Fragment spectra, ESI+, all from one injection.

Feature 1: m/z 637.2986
strong (>30%): 637.2983 [C34H46NaO10+ precursor] 577.2755 [C32H42NaO8+ (C2H4O2 lost)] 517.2562 503.2398 [C29H36NaO6+ (C5H10O4 lost)] 217.0181 [C4H9O10+]
medium (5-30%): 619.0116 561.3829 561.3148 535.2715 [C32H39O7+ (C2H7NaO3 lost)] 443.2661 [C23H39O8+ (C11H7NaO2 lost)] 427.2904 411.0388 367.2954 [C24H40NaO+] 325.0311 [C15H10NaO7+] 311.0140 269.0060 250.9935 232.9840 148.8878
weak (<5%): 561.2856 [C34H41O7+ (H5NaO3 lost)] 537.3054 521.2563 517.1038 443.2512 401.1941 367.2729 293.0013 195.0341
The ion is C34H46NaO10+. Estimated probability 0.95. tR 195 s.

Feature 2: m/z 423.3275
strong (>30%): 423.3262 [C29H43O2+ precursor] 165.0908 [C10H13O2+]
medium (5-30%): 231.1386 [C15H19O2+ (C14H24 lost)] 205.1225 [C13H17O2+] 149.1324 [C11H17+]
weak (<5%): 405.3154 [C29H41O+ (H2O lost)] 367.2649 341.2482 [C23H33O2+ (C6H10 lost)] 299.2004 [C20H27O2+ (C9H16 lost)] 273.1856 [C18H25O2+ (C11H18 lost)] 259.2424 245.1548 219.1379 217.1224 [C14H17O2+] 205.1949 [C15H25+] 203.1785 [C15H23+] 203.1064 [C13H15O2+] 191.1791 191.1063 [C12H15O2+] 189.0912 179.1061 [C11H15O2+] 177.0903 [C11H13O2+] 163.1474 149.0953 [C10H13O+] 137.1320 137.0952 135.1168 81.0712
The ion is C29H43O2+. Estimated probability 1.00. tR 241 s.
Chance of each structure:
  30% Vatiquinone, CC(C)=CCCC(C)=CCCC(C)=CCCC(C)(O)CCC1=C(C)C(=O)C(C)=C(C)C1=O as [M+H-H2O]+
  10% CC(C)=CCCC(C)=CC=CC(C)=CCCC1(C)CCc2c(C)c(O)c(C)c(C)c2O1 as [M+H]+
  60% not listed

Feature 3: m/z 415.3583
strong (>30%): 415.3592 [C28H47O2+ precursor]
medium (5-30%): 397.3487 [C28H45O+ (H2O lost)] 379.3355 [C28H43+ (2 H2O lost)] 287.2752 163.1487 [C12H19+] 161.1320 [C12H17+] 149.1323 [C11H17+]
weak (<5%): 339.3064 [C25H39+ (C3H8O2 lost)] 285.2589 [C21H33+ (C7H14O2 lost)] 229.1967 221.0888 217.1958 [C16H25+ (C12H22O2 lost)] 215.1792 [C16H23+] 205.1955 [C15H25+] 201.1635 [C15H21+] 191.1792 [C14H23+] 189.1641 [C14H21+] 187.1477 [C14H19+] 177.1647 [C13H21+] 175.1484 [C13H19+] 173.1321 [C13H17+] 159.1170 [C12H15+] 151.1109 [C10H15O+] 147.1161 [C11H15+] 141.0911 [C8H13O2+] 135.1173 [C10H15+] 133.1003 [C10H13+] 81.0713
The ion is C28H47O2+. Estimated probability 0.99. tR 258 s.

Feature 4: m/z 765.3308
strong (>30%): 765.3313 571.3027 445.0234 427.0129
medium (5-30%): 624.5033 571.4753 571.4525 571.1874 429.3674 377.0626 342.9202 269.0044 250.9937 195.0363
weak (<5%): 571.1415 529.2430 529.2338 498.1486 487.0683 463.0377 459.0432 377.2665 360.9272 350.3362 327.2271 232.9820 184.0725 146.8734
Not annotated. tR 266 s.

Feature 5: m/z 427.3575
strong (>30%): 427.3569 [C29H47O2+ precursor]
medium (5-30%): 231.1373 [C15H19O2+ (C14H28 lost)] 217.1246 203.1056 177.0897 165.0904 [C10H13O2+]
weak (<5%): 410.4044 409.3472 [C29H45O+ (H2O lost)] 360.9234 357.2858 342.9189 315.2407 269.0042 250.9961 245.1559 233.1504 232.9904 219.1364 217.0186 205.1224 [C13H17O2+] 191.1066 [C12H15O2+] 189.1265 [C13H17O+] 189.0903 [C12H13O2+] 188.0839 184.0735 175.0752 [C11H11O2+] 151.0766 149.0960 [C10H13O+]
The ion is C29H47O2+. Likely class: Prenol lipids. Estimated probability 0.93. tR 288 s.
Chance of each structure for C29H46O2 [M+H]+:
  22% CC(C)=CCCC(C)=CCCC(C)CCCC1(C)CCc2c(C)c(O)c(C)c(C)c2O1
  7% C=CC(C(C)CCC=C(C)CCCC(C)C)C1(C)CCc2c(C)c(O)c(C)c(C)c2O1
  3% CC(C)=CCCC(C)CCCC(C)=CCCC1(C)CCc2c(C)c(O)c(C)c(C)c2O1 (in silico)
  68% not listed

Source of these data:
Species: Rattus norvegicus
Preparation in this study: Lipid extraction from supraspinatus muscle.
Health: rotator cuff tear
Time: 0 days after surgery
Setting: right shoulder
Material: supraspinatus muscle
Study: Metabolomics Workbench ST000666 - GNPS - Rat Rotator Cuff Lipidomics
Tags: Metabolomics Workbench, ST000666, MS analysis
